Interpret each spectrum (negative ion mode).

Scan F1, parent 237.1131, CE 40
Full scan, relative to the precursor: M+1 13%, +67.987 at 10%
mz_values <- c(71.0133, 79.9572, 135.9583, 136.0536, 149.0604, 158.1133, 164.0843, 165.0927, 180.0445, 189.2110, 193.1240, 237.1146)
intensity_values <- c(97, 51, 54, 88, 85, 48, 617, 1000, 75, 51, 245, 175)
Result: C13H17O4-; most likely C13H18O4 as [M-H]-. No structure assigned. Likely class: Benzene and substituted derivatives. Confidence 0.99. Observed at 9.7 min.
Peaks:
  71.0133: C3H3O2- (loss of C10H14O2)
  149.0604: C9H9O2- (loss of C4H8O2)
  164.0843: C10H12O2-•
  165.0927: C10H13O2- (loss of C3H4O2)
  193.1240: C12H17O2- (loss of CO2)
  237.1146: C13H17O4- precursor
Structure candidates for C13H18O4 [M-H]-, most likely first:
  2-(3-tert-butyl-4-hydroxyphenoxy)propanoic acid, CC(Oc1ccc(O)c(C(C)(C)C)c1)C(=O)O, p=39%
  something else, p=61%

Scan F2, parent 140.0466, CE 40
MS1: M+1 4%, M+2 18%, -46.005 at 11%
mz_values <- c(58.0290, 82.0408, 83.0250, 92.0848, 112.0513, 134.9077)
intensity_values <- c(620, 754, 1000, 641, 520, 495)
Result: Ion formula C5H6N3O2-; adduct and structure open. Confidence 0.95. Observed at 9.7 min.
Peaks:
  58.0290: C2H4NO- (loss of C3H2N2O)
  82.0408: C3H4N3- (loss of C2H2O2)
  83.0250: C3H3N2O- (loss of C2H3NO)
  112.0513: C4H6N3O- (loss of CO)

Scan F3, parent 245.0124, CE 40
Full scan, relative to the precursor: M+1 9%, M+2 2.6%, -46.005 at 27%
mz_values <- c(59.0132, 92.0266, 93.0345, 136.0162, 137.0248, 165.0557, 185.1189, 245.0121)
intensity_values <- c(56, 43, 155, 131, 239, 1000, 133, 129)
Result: Ion formula C9H9O6S-; adduct and structure open. Confidence 1.00. Observed at 9.6 min.
Peaks:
  59.0132: C2H3O2- (loss of C7H6O4S)
  93.0345: C6H5O- (loss of C3H4O5S)
  136.0162: C7H4O3-•
  137.0248: C7H5O3- (loss of C2H4O3S)
  165.0557: C9H9O3- (loss of SO3)
  245.0121: C9H9O6S- precursor

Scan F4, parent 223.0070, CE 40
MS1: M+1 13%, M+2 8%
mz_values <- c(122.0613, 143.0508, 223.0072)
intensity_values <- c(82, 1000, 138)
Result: C10H7O4S-; most likely C10H8O4S as [M-H]-. No structure assigned. Likely class: Naphthalenes. Confidence 1.00. Observed at 10.0 min.
Peaks:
  143.0508: C10H7O- (loss of SO3)
  223.0072: C10H7O4S- precursor
Structure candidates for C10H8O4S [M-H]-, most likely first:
  2-naphthyl sulfate, O=S(=O)(O)Oc1ccc2ccccc2c1, p=19%
  naphthalen-1-yl hydrogen sulfate, O=S(=O)(O)Oc1cccc2ccccc12, p=9%
  something else, p=72%

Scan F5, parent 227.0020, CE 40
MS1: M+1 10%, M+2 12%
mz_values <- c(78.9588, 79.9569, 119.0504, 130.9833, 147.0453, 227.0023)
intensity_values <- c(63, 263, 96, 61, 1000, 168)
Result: C9H7O5S-; most likely C9H8O5S as [M-H]-. No structure assigned. Confidence 0.99. Observed at 9.6 min.
Peaks:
  119.0504: C8H7O- (loss of CO4S)
  147.0453: C9H7O2- (loss of SO3)
  227.0023: C9H7O5S- precursor
Structure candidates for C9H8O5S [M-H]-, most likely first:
  {4-[(1E)-3-oxoprop-1-en-1-yl]phenyl}oxidanesulfonic acid, O=CC=Cc1ccc(OS(=O)(=O)O)cc1, p=10%
  something else, p=90%

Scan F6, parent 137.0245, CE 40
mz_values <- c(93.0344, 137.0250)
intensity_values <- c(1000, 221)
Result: C7H5O3-; most likely C7H6O3 as [M-H]-. No structure assigned. Confidence 0.99. Observed at 10.0 min.
Peaks:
  93.0344: C6H5O- (loss of CO2)
  137.0250: C7H5O3- precursor
Structure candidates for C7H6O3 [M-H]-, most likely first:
  Salicylic acid, O=C(O)c1ccccc1O, p=18%
  4-Hydroxybenzoic acid, O=C(O)c1ccc(O)cc1, p=18%
  3-hydroxybenzoic acid, O=C(O)c1cccc(O)c1, p=5%
  something else, p=59%

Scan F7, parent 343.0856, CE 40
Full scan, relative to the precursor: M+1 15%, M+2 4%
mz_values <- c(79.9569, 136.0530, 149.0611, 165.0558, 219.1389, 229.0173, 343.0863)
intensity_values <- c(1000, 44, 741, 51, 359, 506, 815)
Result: C15H19O7S-; most likely C15H20O7S as [M-H]-. No structure assigned. Confidence 0.84. Observed at 9.8 min.
Peaks:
  149.0611: C9H9O2- (loss of C6H10O5S)
  165.0558: C9H9O3- (loss of C6H10O4S)
  219.1389: C14H19O2- (loss of CO5S)
  229.0173: C9H9O5S- (loss of C6H10O2)
  343.0863: C15H19O7S- precursor
Structure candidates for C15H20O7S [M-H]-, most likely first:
  gamma-CEHC sulfate, Cc1c(OS(=O)(=O)O)cc2c(c1C)OC(C)(CCC(=O)O)CC2, p=50%
  something else, p=50%

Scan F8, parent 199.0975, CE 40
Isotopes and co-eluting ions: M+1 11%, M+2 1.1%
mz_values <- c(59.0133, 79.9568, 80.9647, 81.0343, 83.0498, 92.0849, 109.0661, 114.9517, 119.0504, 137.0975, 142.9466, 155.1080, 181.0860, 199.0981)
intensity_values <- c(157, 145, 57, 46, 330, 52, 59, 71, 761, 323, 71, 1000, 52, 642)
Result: C10H15O4-; most likely C10H16O4 as [M-H]-. No structure assigned. Confidence 0.96. Observed at 9.6 min.
Peaks:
  59.0133: C2H3O2- (loss of C8H12O2)
  81.0343: C5H5O- (loss of C5H10O3)
  83.0498: C5H7O- (loss of C5H8O3)
  109.0661: C7H9O- (loss of C3H6O3)
  119.0504: C8H7O- (loss of C2H8O3)
  137.0975: C9H13O- (loss of CH2O3)
  155.1080: C9H15O2- (loss of CO2)
  199.0981: C10H15O4- precursor

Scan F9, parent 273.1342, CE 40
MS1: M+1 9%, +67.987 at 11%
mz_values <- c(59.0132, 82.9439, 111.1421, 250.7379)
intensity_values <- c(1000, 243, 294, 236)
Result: Ion formula C13H21O6-; adduct and structure open. Confidence 0.91. Observed at 9.6 min.
Peaks:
  59.0132: C2H3O2-

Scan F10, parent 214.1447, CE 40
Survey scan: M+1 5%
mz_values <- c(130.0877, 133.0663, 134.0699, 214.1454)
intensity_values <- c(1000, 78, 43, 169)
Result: C11H20NO3-; most likely C11H21NO3 as [M-H]-. No structure assigned. Likely class: Carboxylic acids and derivatives. Confidence 0.97. Observed at 10.0 min.
Peaks:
  130.0877: C6H12NO2- (loss of C5H8O)
  133.0663: C9H9O- (loss of C2H11NO2)
  214.1454: C11H20NO3- precursor

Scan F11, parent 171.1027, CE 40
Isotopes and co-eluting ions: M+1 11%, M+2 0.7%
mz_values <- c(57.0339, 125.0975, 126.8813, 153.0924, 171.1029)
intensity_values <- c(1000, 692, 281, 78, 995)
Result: Ion formula C9H15O3-; adduct and structure open. Confidence 1.00. Observed at 10.0 min.
Peaks:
  57.0339: C3H5O- (loss of C6H10O2)
  125.0975: C8H13O- (loss of CH2O2)
  153.0924: C9H13O2- (loss of H2O)
  171.1029: C9H15O3- precursor

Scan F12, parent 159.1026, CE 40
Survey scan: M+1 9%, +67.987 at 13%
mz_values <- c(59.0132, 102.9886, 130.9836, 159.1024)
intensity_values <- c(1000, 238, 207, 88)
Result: Ion formula C8H15O3-; adduct and structure open. Confidence 0.98. Observed at 9.7 min.
Peaks:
  59.0132: C2H3O2- (loss of C6H12O)
  159.1024: C8H15O3- precursor

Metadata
Organism or sample type: Canis lupus familiaris
Acquired on: Thermo Q Exactive Orbitrap
Material: serum
Run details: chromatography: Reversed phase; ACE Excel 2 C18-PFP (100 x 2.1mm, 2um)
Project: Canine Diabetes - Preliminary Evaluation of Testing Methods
